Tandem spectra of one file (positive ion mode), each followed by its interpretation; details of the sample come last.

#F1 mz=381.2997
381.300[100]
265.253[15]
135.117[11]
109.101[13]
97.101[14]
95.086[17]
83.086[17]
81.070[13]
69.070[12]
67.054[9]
The ion is C23H41O4+. RT = 1463 s.
Peaks:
67.054 C5H7+
69.070 C5H9+
81.070 C6H9+
83.086 C6H11+
95.086 C7H11+
97.101 C7H13+
109.101 C8H13+
135.117 C10H15+
265.253 C18H33O+
381.300 C23H41O4+ precursor

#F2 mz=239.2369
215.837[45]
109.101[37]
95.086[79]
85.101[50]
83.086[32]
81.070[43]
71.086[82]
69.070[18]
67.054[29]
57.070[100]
The ion is C16H31O+. Likely class: Fatty Acyls. RT = 1542 s.
Peaks:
57.070 C4H9+
67.054 C5H7+
69.070 C5H9+
71.086 C5H11+
81.070 C6H9+
83.086 C6H11+
85.101 C6H13+
95.086 C7H11+
109.101 C8H13+

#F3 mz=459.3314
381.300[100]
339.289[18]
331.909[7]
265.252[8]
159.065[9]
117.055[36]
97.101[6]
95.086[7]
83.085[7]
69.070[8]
C25H47O7+; most likely C25H46O7 as [M+H]+. No structure assigned. RT = 1524 s.
Peaks:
69.070 C5H9+
83.085 C6H11+
95.086 C7H11+
97.101 C7H13+
117.055 C5H9O3+
159.065 C7H11O4+
265.252 C18H33O+
339.289 C21H39O3+
381.300 C23H41O4+ loss of C2H6O3
Ranked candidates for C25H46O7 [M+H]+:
CCCCCCCCCCCCCCCC(CC(=O)OC(CO)COC(C)=O)OC(C)=O (0.09)
none of these (0.91)

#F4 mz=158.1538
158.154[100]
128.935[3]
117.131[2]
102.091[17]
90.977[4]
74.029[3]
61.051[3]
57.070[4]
C9H20NO+; most likely C9H19NO as [M+H]+. No structure assigned. RT = 1440 s.
Peaks:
57.070 C4H9+
102.091 C5H12NO+ loss of C4H8
158.154 C9H20NO+ precursor

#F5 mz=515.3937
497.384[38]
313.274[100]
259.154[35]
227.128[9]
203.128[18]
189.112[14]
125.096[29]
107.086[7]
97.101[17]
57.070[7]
C29H55O7+; most likely C29H54O7 as [M+H]+. No structure assigned. RT = 1527 s.
Peaks:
57.070 C4H9+
97.101 C7H13+
107.086 C8H11+
125.096 C8H13O+
189.112 C9H17O4+
203.128 C10H19O4+
227.128 C12H19O4+
259.154 C13H23O5+
313.274 C19H37O3+
497.384 C29H53O6+ loss of H2O
Ranked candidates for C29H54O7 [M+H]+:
CCCCCCCCCCCCCCCC(=O)OCC(CO)OC(=O)CCCCCCCC(=O)OC (in silico) (0.06)
CCCCCCCCCCCCCCCC(=O)OC(CO)COC(=O)CCCCCCCC(=O)OC (in silico) (0.05)
none of these (0.89)

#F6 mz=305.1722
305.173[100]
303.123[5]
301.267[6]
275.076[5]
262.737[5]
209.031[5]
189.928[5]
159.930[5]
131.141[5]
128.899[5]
Unassigned. RT = 1529 s

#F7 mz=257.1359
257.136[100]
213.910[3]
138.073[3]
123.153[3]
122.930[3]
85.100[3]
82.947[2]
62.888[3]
Unassigned. RT = 1496 s

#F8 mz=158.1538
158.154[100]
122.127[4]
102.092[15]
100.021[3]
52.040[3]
C9H20NO+; most likely C9H19NO as [M+H]+. No structure assigned. RT = 1485 s.
Peaks:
102.092 C5H12NO+ loss of C4H8
158.154 C9H20NO+ precursor

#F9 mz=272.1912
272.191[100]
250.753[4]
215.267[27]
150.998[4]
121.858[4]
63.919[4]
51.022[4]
Unassigned. RT = 1600 s

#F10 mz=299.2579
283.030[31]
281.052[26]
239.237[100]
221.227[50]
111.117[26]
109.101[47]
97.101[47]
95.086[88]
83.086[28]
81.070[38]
C18H35O3+; most likely C18H34O3 as [M+H]+. No structure assigned. RT = 1427 s.
Peaks:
81.070 C6H9+
83.086 C6H11+
95.086 C7H11+
97.101 C7H13+
109.101 C8H13+
111.117 C8H15+
221.227 C16H29+ loss of C2H6O3
239.237 C16H31O+ loss of C2H4O2

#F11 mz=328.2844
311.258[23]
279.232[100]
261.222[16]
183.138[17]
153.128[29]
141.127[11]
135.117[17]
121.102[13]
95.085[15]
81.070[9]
C19H38NO3+; most likely C19H34O3 as [M+NH4]+. No structure assigned. Likely class: Fatty Acyls. RT = 1483 s.
Peaks:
81.070 C6H9+
95.085 C7H11+
135.117 C10H15+
141.127 C9H17O+
153.128 C10H17O+
183.138 C11H19O2+
261.222 C18H29O+ loss of CH9NO2
279.232 C18H31O2+ loss of CH7NO
311.258 C19H35O3+ loss of NH3

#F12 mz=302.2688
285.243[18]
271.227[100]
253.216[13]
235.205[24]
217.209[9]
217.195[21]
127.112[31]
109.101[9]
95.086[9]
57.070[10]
The ion is C17H36NO3+. RT = 1438 s.
Peaks:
57.070 C4H9+
95.086 C7H11+
109.101 C8H13+
127.112 C8H15O+
217.195 C16H25+ loss of CH11NO3
235.205 C16H27O+ loss of CH9NO2
253.216 C16H29O2+ loss of CH7NO
271.227 C16H31O3+ loss of CH5N
285.243 C17H33O3+ loss of NH3

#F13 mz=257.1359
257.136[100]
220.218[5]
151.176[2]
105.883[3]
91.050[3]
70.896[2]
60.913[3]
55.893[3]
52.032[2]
Not annotated. RT = 1794 s

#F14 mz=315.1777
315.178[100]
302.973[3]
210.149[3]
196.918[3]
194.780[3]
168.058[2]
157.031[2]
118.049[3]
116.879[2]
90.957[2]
No annotation. RT = 1458 s

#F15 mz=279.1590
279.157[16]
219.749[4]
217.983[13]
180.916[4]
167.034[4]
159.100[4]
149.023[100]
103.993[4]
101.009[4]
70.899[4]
C16H23O4+; most likely C16H22O4 as [M+H]+. No structure assigned. RT = 1812 s.
Peaks:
149.023 C8H5O3+
167.034 C8H7O4+
279.157 C16H23O4+ precursor
Ranked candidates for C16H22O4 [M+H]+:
Diisobutyl phthalate, CC(C)COC(=O)c1ccccc1C(=O)OCC(C)C (0.30)
Dibutyl phthalate, CCCCOC(=O)c1ccccc1C(=O)OCCCC (0.06)
Octyl hydrogen phthalate, CCCCCCCCOC(=O)c1ccccc1C(=O)O (0.06)
2-Methyl butyl propyl phthalate, CCCOC(=O)c1ccccc1C(=O)OCC(C)CC (0.04)
none of these (0.54)

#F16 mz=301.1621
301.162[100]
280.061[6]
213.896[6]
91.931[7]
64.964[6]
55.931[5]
Unassigned. RT = 1572 s

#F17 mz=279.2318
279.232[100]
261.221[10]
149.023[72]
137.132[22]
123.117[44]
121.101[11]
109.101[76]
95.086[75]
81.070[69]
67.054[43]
The ion is C18H31O2+. RT = 1432 s.
Peaks:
67.054 C5H7+
81.070 C6H9+
95.086 C7H11+
109.101 C8H13+
123.117 C9H15+
137.132 C10H17+
261.221 C18H29O+ loss of H2O
279.232 C18H31O2+ precursor

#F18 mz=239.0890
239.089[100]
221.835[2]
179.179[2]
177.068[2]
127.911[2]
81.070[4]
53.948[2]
Unassigned. RT = 1414 s

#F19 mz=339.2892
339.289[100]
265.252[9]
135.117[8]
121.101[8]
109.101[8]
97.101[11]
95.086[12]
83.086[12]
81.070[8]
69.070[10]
The ion is C21H39O3+. RT = 1419 s.
Peaks:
69.070 C5H9+
81.070 C6H9+
83.086 C6H11+
95.086 C7H11+
97.101 C7H13+
109.101 C8H13+
135.117 C10H15+
265.252 C18H33O+ loss of C3H6O2
339.289 C21H39O3+ precursor

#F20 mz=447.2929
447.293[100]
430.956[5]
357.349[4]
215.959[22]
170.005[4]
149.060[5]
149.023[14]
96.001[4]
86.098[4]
No annotation. RT = 1769 s

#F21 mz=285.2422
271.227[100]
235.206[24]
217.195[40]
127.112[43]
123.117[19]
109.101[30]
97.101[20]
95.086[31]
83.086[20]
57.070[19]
The ion is C17H33O3+. RT = 1439 s.
Peaks:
57.070 C4H9+
83.086 C6H11+
95.086 C7H11+
97.101 C7H13+
109.101 C8H13+
123.117 C9H15+
127.112 C8H15O+
217.195 C16H25+ loss of CH8O3
235.206 C16H27O+ loss of CH6O2
271.227 C16H31O3+ loss of CH2

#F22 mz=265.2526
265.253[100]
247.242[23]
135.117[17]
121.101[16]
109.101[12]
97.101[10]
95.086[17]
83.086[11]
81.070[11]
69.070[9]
The ion is C18H33O+. RT = 1418 s.
Peaks:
69.070 C5H9+
81.070 C6H9+
83.086 C6H11+
95.086 C7H11+
97.101 C7H13+
109.101 C8H13+
135.117 C10H15+
247.242 C18H31+ loss of H2O
265.253 C18H33O+ precursor

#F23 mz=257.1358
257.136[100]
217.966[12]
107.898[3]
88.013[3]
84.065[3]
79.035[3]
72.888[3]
Not annotated. RT = 1474 s

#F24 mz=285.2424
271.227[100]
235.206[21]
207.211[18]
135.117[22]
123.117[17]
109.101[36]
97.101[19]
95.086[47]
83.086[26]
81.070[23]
C17H33O3+; most likely C17H32O3 as [M+H]+. No structure assigned. RT = 1418 s.
Peaks:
81.070 C6H9+
83.086 C6H11+
95.086 C7H11+
97.101 C7H13+
109.101 C8H13+
123.117 C9H15+
135.117 C10H15+
207.211 C15H27+ loss of C2H6O3
235.206 C16H27O+ loss of CH6O2
271.227 C16H31O3+ loss of CH2
Ranked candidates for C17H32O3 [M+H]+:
methyl 12-oxohexadecanoate, CCCCC(=O)CCCCCCCCCCC(=O)OC (0.10)
methyl 11-oxohexadecanoate, CCCCCC(=O)CCCCCCCCCC(=O)OC (0.03)
none of these (0.87)

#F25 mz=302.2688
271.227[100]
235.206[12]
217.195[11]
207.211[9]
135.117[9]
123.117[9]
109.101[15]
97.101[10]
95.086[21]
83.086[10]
The ion is C17H36NO3+. RT = 1416 s.
Peaks:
83.086 C6H11+
95.086 C7H11+
97.101 C7H13+
109.101 C8H13+
123.117 C9H15+
135.117 C10H15+
207.211 C15H27+ loss of C2H9NO3
217.195 C16H25+ loss of CH11NO3
235.206 C16H27O+ loss of CH9NO2
271.227 C16H31O3+ loss of CH5N

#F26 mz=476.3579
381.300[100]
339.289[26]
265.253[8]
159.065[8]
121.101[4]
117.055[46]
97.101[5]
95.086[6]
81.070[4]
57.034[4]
C25H50NO7+; most likely C25H46O7 as [M+NH4]+. No structure assigned. RT = 1503 s.
Peaks:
57.034 C3H5O+
95.086 C7H11+
97.101 C7H13+
117.055 C5H9O3+
159.065 C7H11O4+
265.253 C18H33O+
339.289 C21H39O3+
381.300 C23H41O4+ loss of C2H9NO3
Ranked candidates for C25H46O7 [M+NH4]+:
CCCCCCCCCCCCCCCC(CC(=O)OC(CO)COC(C)=O)OC(C)=O (0.09)
none of these (0.91)

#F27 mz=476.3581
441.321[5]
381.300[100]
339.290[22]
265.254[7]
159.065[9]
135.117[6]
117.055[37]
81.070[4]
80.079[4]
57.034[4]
C25H50NO7+; most likely C25H46O7 as [M+NH4]+. No structure assigned. RT = 1524 s.
Peaks:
57.034 C3H5O+
81.070 C6H9+
117.055 C5H9O3+
135.117 C10H15+
159.065 C7H11O4+
339.290 C21H39O3+
381.300 C23H41O4+ loss of C2H9NO3
441.321 C25H45O6+ loss of H2O + NH3
Ranked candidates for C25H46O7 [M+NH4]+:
CCCCCCCCCCCCCCCC(CC(=O)OC(CO)COC(C)=O)OC(C)=O (0.09)
none of these (0.91)

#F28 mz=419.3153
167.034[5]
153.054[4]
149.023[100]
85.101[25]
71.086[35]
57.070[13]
Precursor ion composition C26H43O4+; no structure assigned. RT = 1558 s.
Peaks:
57.070 C4H9+
71.086 C5H11+
85.101 C6H13+
149.023 C8H5O3+
167.034 C8H7O4+

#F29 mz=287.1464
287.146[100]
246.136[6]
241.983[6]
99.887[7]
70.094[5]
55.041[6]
Unassigned. RT = 1806 s

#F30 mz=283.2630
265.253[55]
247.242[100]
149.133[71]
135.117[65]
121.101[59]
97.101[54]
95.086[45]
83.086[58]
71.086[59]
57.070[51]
The ion is C18H35O2+. RT = 1558 s.
Peaks:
57.070 C4H9+
71.086 C5H11+
83.086 C6H11+
95.086 C7H11+
97.101 C7H13+
135.117 C10H15+
149.133 C11H17+
247.242 C18H31+ loss of 2 H2O
265.253 C18H33O+ loss of H2O

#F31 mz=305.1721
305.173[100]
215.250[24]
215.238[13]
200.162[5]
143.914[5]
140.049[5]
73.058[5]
Unassigned. RT = 1811 s

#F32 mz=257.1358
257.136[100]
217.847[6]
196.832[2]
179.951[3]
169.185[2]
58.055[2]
Not annotated. RT = 1453 s

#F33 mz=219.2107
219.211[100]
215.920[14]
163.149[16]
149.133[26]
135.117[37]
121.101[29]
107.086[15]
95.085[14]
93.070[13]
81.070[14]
The ion is C16H27+. RT = 1644 s.
Peaks:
81.070 C6H9+
93.070 C7H9+
95.085 C7H11+
107.086 C8H11+
135.117 C10H15+ loss of C6H12
149.133 C11H17+ loss of C5H10
163.149 C12H19+ loss of C4H8
219.211 C16H27+ precursor

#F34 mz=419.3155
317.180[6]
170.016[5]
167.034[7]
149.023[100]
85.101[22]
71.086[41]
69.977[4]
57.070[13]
Level 4: C26H43O4+. RT = 1537 s.
Peaks:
57.070 C4H9+
71.086 C5H11+
85.101 C6H13+
149.023 C8H5O3+
167.034 C8H7O4+

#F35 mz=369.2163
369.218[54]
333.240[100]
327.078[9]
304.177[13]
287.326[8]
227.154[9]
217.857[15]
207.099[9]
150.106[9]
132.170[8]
Unassigned. RT = 1502 s

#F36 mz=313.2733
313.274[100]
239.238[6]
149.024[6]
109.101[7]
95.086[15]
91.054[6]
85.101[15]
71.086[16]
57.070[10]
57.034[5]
The ion is C19H37O3+. RT = 1417 s.
Peaks:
57.034 C3H5O+
57.070 C4H9+
71.086 C5H11+
85.101 C6H13+
91.054 C7H7+
95.086 C7H11+
109.101 C8H13+
239.238 C16H31O+ loss of C3H6O2
313.274 C19H37O3+ precursor

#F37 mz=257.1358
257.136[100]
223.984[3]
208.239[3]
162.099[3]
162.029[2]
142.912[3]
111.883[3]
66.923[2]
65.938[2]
No confident match or formula. RT = 1602 s

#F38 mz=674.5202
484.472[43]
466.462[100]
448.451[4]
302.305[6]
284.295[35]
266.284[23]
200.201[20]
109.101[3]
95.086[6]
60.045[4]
C37H72NO9+; most likely C37H71NO9 as [M+H]+. No structure assigned. Likely class: Sphingolipids. RT = 1760 s.
Peaks:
95.086 C7H11+
200.201 C12H26NO+
266.284 C18H36N+
284.295 C18H38NO+
302.305 C18H40NO2+
448.451 C30H58NO+
466.462 C30H60NO2+
484.472 C30H62NO3+

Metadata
Source given for the study: environmental samples
Study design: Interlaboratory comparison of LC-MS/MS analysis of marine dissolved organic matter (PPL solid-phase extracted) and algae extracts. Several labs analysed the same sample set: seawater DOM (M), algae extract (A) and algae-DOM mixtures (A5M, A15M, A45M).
Material: algae extract
Method: laboratory 24
Extract: PPL solid-phase extraction
Project: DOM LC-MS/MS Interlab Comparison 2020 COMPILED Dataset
